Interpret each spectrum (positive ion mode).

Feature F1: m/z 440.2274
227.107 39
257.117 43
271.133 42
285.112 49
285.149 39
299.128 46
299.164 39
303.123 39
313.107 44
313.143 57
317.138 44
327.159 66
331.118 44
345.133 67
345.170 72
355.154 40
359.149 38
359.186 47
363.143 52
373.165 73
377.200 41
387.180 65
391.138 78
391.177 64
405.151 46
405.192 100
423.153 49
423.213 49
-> C22H34NO8+; most likely C22H30O8 as [M+NH4]+. No structure assigned. (p = 0.97). Eluted at 7.3 min.

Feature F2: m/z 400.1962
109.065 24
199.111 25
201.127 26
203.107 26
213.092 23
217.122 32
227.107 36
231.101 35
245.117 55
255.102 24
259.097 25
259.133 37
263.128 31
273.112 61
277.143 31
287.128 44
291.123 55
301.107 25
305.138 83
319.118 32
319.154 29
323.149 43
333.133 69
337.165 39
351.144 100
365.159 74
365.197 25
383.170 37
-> C19H30NO8+; most likely C19H26O8 as [M+NH4]+. No structure assigned. (p = 0.97). Eluted at 7.3 min.

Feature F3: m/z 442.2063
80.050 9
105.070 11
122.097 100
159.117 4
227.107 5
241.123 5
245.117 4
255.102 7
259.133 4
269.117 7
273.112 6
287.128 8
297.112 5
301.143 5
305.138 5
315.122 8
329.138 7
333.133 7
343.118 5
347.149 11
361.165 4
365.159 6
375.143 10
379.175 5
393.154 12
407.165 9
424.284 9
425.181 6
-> Composition C21H32NO9+; not identified further. (p = 0.98). Eluted at 7.3 min.

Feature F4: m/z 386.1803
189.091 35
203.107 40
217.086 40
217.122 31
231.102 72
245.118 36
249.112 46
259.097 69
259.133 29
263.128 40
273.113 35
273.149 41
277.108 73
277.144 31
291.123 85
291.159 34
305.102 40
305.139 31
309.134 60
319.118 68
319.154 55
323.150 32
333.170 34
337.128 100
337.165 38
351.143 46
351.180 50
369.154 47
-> C18H28NO8+; most likely C18H24O8 as [M+NH4]+. No structure assigned. (p = 0.96). Eluted at 7.3 min.

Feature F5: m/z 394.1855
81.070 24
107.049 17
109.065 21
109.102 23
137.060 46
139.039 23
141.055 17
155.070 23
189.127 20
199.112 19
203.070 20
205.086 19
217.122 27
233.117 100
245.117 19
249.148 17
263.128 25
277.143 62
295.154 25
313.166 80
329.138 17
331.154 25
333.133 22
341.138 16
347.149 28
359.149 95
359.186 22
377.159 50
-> C20H28NO7+; most likely C20H24O7 as [M+NH4]+. No structure assigned. (p = 0.97). Eluted at 7.3 min.

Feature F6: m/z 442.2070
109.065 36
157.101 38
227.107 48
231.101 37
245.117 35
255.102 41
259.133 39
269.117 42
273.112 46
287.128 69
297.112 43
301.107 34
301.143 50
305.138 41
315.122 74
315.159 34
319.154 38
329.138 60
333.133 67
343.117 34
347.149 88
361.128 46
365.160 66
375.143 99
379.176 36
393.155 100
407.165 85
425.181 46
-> C21H32NO9+; most likely C21H28O9 as [M+NH4]+. No structure assigned. (p = 0.96). Eluted at 7.4 min.

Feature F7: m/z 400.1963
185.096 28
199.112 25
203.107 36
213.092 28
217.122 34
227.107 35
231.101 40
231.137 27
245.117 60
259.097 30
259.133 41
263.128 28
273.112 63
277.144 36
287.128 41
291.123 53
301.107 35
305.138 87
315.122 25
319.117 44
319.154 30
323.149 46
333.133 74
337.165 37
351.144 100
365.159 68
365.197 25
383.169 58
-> C19H30NO8+; most likely C19H26O8 as [M+NH4]+. No structure assigned. (p = 0.98). Eluted at 7.4 min.

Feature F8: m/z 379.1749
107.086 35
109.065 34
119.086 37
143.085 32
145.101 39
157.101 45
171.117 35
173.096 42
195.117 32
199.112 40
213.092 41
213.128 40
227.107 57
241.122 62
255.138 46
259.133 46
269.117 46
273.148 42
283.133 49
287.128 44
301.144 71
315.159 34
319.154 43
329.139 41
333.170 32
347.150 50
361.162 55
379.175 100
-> Composition C20H27O7+; not identified further. (p = 1.00). Eluted at 7.4 min.

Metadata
Source given for the study: environmental samples
MS platform: Q Exactive
Preparation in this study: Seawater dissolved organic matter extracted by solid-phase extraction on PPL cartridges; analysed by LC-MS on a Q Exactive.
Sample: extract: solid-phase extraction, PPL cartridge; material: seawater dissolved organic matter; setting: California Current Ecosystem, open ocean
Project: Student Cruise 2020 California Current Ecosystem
Tags: DOM, Ocean, CCE
